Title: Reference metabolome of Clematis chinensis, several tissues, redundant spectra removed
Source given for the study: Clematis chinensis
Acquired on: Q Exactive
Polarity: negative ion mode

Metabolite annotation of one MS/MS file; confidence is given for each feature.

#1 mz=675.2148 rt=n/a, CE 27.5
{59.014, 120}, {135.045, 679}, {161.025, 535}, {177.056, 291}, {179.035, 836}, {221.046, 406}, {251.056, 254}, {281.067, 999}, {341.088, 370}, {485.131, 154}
Composition C29H39O18-; not identified further.
Assigned peaks: 485.131: C21H25O13- | 341.088: C15H17O9- | 281.067: C13H13O7- | 251.056: C12H11O6- | 221.046: C11H9O5- | 179.035: C9H7O4- | 177.056: C10H9O3- | 161.025: C9H5O3- | 135.045: C8H7O2- | 59.014: C2H3O2-

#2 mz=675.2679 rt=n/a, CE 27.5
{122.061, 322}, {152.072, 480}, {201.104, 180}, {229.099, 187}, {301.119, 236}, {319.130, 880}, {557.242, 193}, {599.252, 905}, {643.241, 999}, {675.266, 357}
Likely formula C35H40N4O10 ([M-H]-, ion C35H39N4O10-). Likely class: Tetrapyrroles and derivatives.
Ranked candidates for C35H40N4O10 [M-H]-: Ep-PxB-3, COC(=O)C1C(=O)c2c([nH]c(Cc3[nH]c(C=O)c(C)c3CCO)c2C)C1c1[nH]c(C=C2NC(=O)C(C(O)CO)=C2C)c(C)c1CCC(=O)O (in silico), p=0.18 | none of these, p=0.82
Assigned peaks: 675.266: precursor | 643.241: C34H35N4O9- (loss of CH4O) | 599.252: C33H35N4O7- (loss of C2H4O3) | 319.130: C16H19N2O5- | 301.119: C16H17N2O4- | 229.099: C13H13N2O2- | 201.104: C12H13N2O- | 152.072: C8H10NO2- | 122.061: C7H8NO-

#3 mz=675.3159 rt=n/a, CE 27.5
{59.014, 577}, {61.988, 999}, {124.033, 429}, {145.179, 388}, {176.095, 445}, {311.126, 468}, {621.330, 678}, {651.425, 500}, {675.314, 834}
Unknown.

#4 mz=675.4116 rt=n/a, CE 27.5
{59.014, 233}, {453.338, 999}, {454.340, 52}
Composition C38H59O10-; not identified further. Likely class: Prenol lipids.
Assigned peaks: 453.338: C30H45O3- | 59.014: C2H3O2-

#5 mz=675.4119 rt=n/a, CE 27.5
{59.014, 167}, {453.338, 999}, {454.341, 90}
Composition C38H59O10-; not identified further. Likely class: Prenol lipids.
Assigned peaks: 453.338: C30H45O3- | 59.014: C2H3O2-

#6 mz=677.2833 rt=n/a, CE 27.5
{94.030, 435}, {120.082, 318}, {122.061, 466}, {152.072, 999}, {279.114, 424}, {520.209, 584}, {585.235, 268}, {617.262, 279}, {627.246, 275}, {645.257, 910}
Composition C35H41N4O10-; not identified further. Likely class: Tetrapyrroles and derivatives.
Assigned peaks: 645.257: C34H37N4O9- (loss of CH4O) | 627.246: C34H35N4O8- (loss of CH6O2) | 617.262: C33H37N4O8- (loss of C2H4O2) | 585.235: C32H33N4O7- (loss of C3H8O3) | 520.209: C28H30N3O7- | 279.114: C17H15N2O2- | 152.072: C8H10NO2- | 122.061: C7H8NO- | 120.082: C8H10N- | 94.030: C5H4NO-

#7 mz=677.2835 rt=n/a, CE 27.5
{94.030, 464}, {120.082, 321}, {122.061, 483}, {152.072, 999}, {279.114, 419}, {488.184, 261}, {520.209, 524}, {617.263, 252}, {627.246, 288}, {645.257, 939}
Composition C35H41N4O10-; not identified further. Likely class: Tetrapyrroles and derivatives.
Assigned peaks: 645.257: C34H37N4O9- (loss of CH4O) | 627.246: C34H35N4O8- (loss of CH6O2) | 617.263: C33H37N4O8- (loss of C2H4O2) | 520.209: C28H30N3O7- | 488.184: C27H26N3O6- | 279.114: C17H15N2O2- | 152.072: C8H10NO2- | 122.061: C7H8NO- | 120.082: C8H10N- | 94.030: C5H4NO-

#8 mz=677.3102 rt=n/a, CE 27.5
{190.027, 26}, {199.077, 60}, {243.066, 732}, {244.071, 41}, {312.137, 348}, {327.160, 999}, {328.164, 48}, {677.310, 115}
Not annotated.

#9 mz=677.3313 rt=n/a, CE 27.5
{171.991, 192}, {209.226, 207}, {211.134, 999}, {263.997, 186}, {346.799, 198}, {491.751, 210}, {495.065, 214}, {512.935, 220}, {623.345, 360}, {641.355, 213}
Not annotated.

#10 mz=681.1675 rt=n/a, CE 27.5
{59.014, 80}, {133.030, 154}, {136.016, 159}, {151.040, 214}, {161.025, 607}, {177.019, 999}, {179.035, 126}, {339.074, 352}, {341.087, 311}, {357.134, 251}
Tentative composition C30H33O18-.
Assigned peaks: 357.134: C20H21O6- | 341.087: C15H17O9- | 339.074: C15H15O9- | 179.035: C9H7O4- | 177.019: C9H5O4- | 161.025: C9H5O3- | 151.040: C8H7O3- | 136.016: C7H4O3-• | 133.030: C8H5O2- | 59.014: C2H3O2-

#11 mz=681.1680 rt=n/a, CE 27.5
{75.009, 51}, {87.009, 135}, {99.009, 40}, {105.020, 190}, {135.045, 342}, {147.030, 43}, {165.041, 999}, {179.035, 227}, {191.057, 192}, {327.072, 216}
Tentative composition C30H33O18-.
Assigned peaks: 327.072: C14H15O9- | 191.057: C7H11O6- | 179.035: C9H7O4- | 165.041: C5H9O6- | 147.030: C5H7O5- | 135.045: C8H7O2- | 105.020: C3H5O4- | 99.009: C4H3O3- | 87.009: C3H3O3- | 75.009: C2H3O3-

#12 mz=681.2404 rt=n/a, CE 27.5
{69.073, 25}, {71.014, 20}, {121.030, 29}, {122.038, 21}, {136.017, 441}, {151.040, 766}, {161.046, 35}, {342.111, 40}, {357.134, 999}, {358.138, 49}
Likely formula C32H42O16 ([M-H]-, ion C32H41O16-). Likely class: Lignan glycosides.
Ranked candidates for C32H42O16 [M-H]-: Pinoresinol diglucoside, COc1cc(C2OCC3C(c4ccc(OC5OC(CO)C(O)C(O)C5O)c(OC)c4)OCC23)ccc1OC1OC(CO)C(O)C(O)C1O, p=0.20 | COc1cc(C2OCC3C(c4ccc(OC5OC(CO)C(O)C(O)C5OC5OC(CO)C(O)C(O)C5O)c(OC)c4)OCC23)ccc1O, p=0.11 | none of these, p=0.69
Assigned peaks: 357.134: C20H21O6- | 151.040: C8H7O3- | 136.017: C7H4O3-•
